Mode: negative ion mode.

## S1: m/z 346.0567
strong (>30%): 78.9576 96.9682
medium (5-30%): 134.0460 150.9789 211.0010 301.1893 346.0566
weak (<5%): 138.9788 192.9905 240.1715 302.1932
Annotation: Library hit: adenosine 5'-monophosphate; C10H14N5O7P; [M-H]-; Nc1ncnc2c1ncn2C1OC(COP(=O)(O)O)C(O)C1O. Ambiguous: 3'-AMP (Nc1ncnc2c1ncn2C1OC(CO)C(OP(=O)(O)O)C1O) fits too. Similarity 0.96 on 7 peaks. Eluted at 1.8 min. Collision energy 30.

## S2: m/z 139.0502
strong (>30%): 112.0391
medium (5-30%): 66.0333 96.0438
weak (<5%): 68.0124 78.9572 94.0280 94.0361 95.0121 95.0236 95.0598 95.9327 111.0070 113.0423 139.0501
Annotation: Likely formula C6H8N2O2 ([M-H]-, ion C6H7N2O2-). (p = 0.86). Eluted at 1.8 min. Collision energy 30.

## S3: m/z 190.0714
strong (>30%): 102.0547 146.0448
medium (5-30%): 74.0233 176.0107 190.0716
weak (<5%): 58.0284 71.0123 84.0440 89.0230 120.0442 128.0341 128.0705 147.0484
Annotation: Ion formula C7H12NO5-; adduct and structure open. Class: Carboxylic acids and derivatives. (p = 1.00). Eluted at 1.8 min. Collision energy 30.

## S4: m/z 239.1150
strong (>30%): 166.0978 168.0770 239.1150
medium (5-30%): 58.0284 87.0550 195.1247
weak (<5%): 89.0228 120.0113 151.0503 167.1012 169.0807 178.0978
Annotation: C10H16N4O3, seen as [M-H]-. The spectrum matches Anserine, Cn1cncc1CC(N=C(O)CCN)C(=O)O (MSI level 2). Regioisomers cannot be ruled out by MS2. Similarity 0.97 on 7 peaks. Eluted at 1.8 min. Collision energy 30.

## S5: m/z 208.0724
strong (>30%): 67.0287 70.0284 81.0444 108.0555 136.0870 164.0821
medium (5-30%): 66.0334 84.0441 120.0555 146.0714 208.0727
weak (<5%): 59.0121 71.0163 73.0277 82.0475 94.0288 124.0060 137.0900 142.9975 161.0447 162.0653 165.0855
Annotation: Likely formula C9H11N3O3 ([M-H]-, ion C9H10N3O3-). (p = 0.92). Eluted at 1.8 min. Collision energy 30.
Ranked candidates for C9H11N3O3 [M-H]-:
O=CC=CNC(Cc1cnc[nH]1)C(=O)O (in silico) (14%)
none of these (86%)

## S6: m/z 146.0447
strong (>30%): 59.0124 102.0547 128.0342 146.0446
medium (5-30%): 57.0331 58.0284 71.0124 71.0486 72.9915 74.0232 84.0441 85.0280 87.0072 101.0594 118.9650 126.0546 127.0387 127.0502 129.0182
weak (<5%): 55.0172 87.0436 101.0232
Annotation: Ion formula C5H8NO4-; adduct and structure open. May be an in-source fragment. (p = 0.99) May be an in-source fragment of S3. Eluted at 1.8 min. Collision energy 30.

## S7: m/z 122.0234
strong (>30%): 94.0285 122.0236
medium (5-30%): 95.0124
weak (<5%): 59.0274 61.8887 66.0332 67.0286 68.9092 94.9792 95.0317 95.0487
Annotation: Likely formula C6H5NO2 ([M-H]-, ion C6H4NO2-). (p = 0.88). Eluted at 1.8 min. Collision energy 30.

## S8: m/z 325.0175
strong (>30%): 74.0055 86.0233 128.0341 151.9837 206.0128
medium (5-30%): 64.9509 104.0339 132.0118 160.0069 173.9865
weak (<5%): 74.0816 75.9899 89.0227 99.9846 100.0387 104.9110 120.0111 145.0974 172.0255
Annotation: Likely formula C9H14N2O7S2 ([M-H]-, ion C9H13N2O7S2-). (p = 1.00). Eluted at 1.8 min. Collision energy 30.
Ranked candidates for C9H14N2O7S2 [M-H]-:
COC(=O)C(=O)NC(CSSCC(N)C(=O)O)C(=O)O (in silico) (13%)
COC(=O)C(CSSCC(N)C(=O)O)NC(=O)C(=O)O (in silico) (3%)
none of these (84%)

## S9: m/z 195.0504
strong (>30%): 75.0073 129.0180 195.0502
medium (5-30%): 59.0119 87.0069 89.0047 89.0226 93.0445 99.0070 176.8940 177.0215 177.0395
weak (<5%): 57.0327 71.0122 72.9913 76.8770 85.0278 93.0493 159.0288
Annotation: Formula C6H12O7, ion [M-H]-. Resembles Gluconic acid (O=C(O)C(O)C(O)C(O)C(O)CO) but not peak for peak; possibly an isomer. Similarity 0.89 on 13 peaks. Eluted at 1.8 min. Collision energy 30.

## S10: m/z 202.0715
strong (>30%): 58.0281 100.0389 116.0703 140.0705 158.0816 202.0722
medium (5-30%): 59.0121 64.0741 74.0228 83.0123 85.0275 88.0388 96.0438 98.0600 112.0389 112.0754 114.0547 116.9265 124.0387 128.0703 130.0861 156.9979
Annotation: Ion formula C8H12NO5-; adduct and structure open. (p = 1.00). Eluted at 1.9 min. Collision energy 30.

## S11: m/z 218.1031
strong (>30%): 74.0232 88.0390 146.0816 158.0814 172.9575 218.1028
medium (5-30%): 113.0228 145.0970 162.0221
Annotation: Ion formula C9H16NO5-; adduct and structure open. (p = 1.00). Eluted at 1.9 min. Collision energy 30.

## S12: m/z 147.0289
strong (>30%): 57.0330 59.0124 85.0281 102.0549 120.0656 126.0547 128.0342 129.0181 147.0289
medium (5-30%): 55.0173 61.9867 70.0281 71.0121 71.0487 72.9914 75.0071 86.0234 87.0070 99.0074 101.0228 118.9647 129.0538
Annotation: Ion formula C5H7O5-; adduct and structure open. (p = 0.99). Eluted at 1.9 min. Collision energy 30.

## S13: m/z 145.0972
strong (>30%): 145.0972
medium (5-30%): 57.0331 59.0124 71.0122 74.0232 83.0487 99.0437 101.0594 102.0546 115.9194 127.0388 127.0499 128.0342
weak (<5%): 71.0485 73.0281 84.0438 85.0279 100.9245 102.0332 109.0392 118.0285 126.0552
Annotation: Ion formula C6H13N2O2-; adduct and structure open. (p = 0.99). Eluted at 1.9 min. Collision energy 30.

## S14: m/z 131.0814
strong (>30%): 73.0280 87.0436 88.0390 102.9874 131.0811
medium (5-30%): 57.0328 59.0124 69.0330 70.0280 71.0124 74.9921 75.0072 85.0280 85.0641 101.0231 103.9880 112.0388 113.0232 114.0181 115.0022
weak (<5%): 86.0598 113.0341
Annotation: Likely formula C5H12N2O2 ([M-H]-, ion C5H11N2O2-). Class: Carboxylic acids and derivatives. (p = 0.96). Eluted at 1.9 min. Collision energy 30.
Ranked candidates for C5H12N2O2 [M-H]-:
2-(1-aminoethylamino)propanoic acid, CC(N)NC(C)C(=O)O (18%)
none of these (82%)

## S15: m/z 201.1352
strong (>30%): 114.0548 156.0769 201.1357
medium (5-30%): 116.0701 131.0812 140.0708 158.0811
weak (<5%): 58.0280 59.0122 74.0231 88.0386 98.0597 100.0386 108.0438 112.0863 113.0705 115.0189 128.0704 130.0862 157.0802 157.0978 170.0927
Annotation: Likely formula C8H18N4O2 ([M-H]-, ion C8H17N4O2-). Class: Carboxylic acids and derivatives. (p = 0.97). Eluted at 1.9 min. Collision energy 30.
Ranked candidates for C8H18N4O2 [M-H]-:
N,N-dimethylarginine, [H]N=C(NCCCC(N)C(=O)O)N(C)C (14%)
none of these (86%)

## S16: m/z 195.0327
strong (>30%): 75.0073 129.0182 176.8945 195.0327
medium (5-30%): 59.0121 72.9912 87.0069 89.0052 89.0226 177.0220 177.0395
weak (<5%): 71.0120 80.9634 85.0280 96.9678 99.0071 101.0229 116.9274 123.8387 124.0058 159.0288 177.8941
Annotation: Likely formula C6H12O5S ([M-H]-, ion C6H11O5S-). (p = 0.94). Eluted at 1.9 min. Collision energy 30.
Ranked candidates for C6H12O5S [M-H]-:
CSCC(O)C(O)C(O)C(=O)O (in silico) (17%)
6-methylsulfanyloxane-2,3,4,5-tetrol, CSC1OC(O)C(O)C(O)C1O (4%)
S-methyl (2R,3R,4R)-2,3,4,5-tetrahydroxypentanethioate, CSC(=O)C(O)C(O)C(O)CO (4%)
none of these (75%)

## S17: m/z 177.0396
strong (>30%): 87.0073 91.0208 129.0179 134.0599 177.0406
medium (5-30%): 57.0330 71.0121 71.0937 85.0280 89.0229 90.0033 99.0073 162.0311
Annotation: Ion formula C6H9O6-; adduct and structure open. (p = 1.00). Eluted at 1.9 min. Collision energy 30.

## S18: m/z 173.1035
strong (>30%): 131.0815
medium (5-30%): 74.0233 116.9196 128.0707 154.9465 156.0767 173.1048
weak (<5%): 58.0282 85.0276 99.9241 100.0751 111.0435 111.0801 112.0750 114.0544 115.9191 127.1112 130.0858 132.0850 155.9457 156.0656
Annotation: Likely formula C6H14N4O2 ([M-H]-, ion C6H13N4O2-). (p = 0.98). Eluted at 1.9 min. Collision energy 30.
Ranked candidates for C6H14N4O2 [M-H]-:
Arginine, NC(N)=NCCCC(N)C(=O)O (37%)
2-[3-(diaminomethylideneamino)propylamino]acetic acid, NC(N)=NCCCNCC(=O)O (18%)
2-amino-4-[carbamimidoyl(methyl)amino]butanoic acid, CN(CCC(N)C(=O)O)C(=N)N (5%)
2-[1-(diaminomethylideneamino)propylamino]acetic acid, CCC(N=C(N)N)NCC(=O)O (3%)
none of these (37%)

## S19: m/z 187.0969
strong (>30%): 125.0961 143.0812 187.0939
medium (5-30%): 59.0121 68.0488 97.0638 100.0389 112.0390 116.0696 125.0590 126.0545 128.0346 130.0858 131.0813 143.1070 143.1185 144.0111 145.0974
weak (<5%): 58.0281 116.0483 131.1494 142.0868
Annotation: Ion formula C9H15O4-; adduct and structure open. (p = 0.98). Eluted at 2.0 min. Collision energy 30.

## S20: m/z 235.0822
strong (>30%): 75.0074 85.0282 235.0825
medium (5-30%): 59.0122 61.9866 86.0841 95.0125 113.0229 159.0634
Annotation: Ion formula C9H15O7-; adduct and structure open. (p = 1.00). Eluted at 2.0 min. Collision energy 30.

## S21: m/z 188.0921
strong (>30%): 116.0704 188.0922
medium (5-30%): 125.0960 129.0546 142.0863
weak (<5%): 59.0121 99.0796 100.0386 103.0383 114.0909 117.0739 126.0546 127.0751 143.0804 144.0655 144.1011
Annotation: Ion formula C8H14NO4-; adduct and structure open. (p = 1.00). Eluted at 2.0 min. Collision energy 30.

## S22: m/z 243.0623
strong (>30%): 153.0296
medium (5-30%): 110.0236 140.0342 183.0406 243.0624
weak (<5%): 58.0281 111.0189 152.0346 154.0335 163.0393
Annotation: Pseudouridine, C9H12N2O6, [M-H]-, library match (level 2). SMILES OC1C(CO)OC(c2c[nH]c(=O)[nH]c2=O)C1O. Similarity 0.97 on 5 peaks. Eluted at 2.1 min. Collision energy 30.

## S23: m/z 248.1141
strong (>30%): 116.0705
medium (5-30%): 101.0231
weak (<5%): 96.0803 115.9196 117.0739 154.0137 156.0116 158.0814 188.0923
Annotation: Likely formula C10H19NO6 ([M-H]-, ion C10H18NO6-). (p = 0.99). Eluted at 2.1 min. Collision energy 30.
Ranked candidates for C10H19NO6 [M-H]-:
CC(C)C(NCC(=O)C(O)C(O)CO)C(=O)O (22%)
none of these (78%)

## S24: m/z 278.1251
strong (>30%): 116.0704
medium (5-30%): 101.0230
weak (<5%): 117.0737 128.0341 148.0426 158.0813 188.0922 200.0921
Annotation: Likely formula C11H21NO7 ([M-H]-, ion C11H20NO7-). (p = 0.99). Eluted at 2.1 min. Collision energy 30.

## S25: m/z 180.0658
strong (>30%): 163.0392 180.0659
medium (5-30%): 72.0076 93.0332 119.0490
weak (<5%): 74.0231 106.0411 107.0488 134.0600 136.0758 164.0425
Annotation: C9H11NO3, seen as [M-H]-. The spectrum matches Tyrosine, NC(Cc1ccc(O)cc1)C(=O)O (MSI level 2). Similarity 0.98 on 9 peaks. Eluted at 2.1 min. Collision energy 30.

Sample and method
Sample origin: Mus musculus
Acquired on: Thermo Q Exactive Orbitrap
Preparation in this study: 20 mg kidney homogenized in cold methanol with 2-chlorophenylalanine, filtered; HSS T3 reversed-phase UPLC, Q Exactive Orbitrap, positive and negative modes.
This injection: method: negative mode; material: kidney; time: day 21 after surgery; treatment: sham surgery; strain: C57BL/6
Project: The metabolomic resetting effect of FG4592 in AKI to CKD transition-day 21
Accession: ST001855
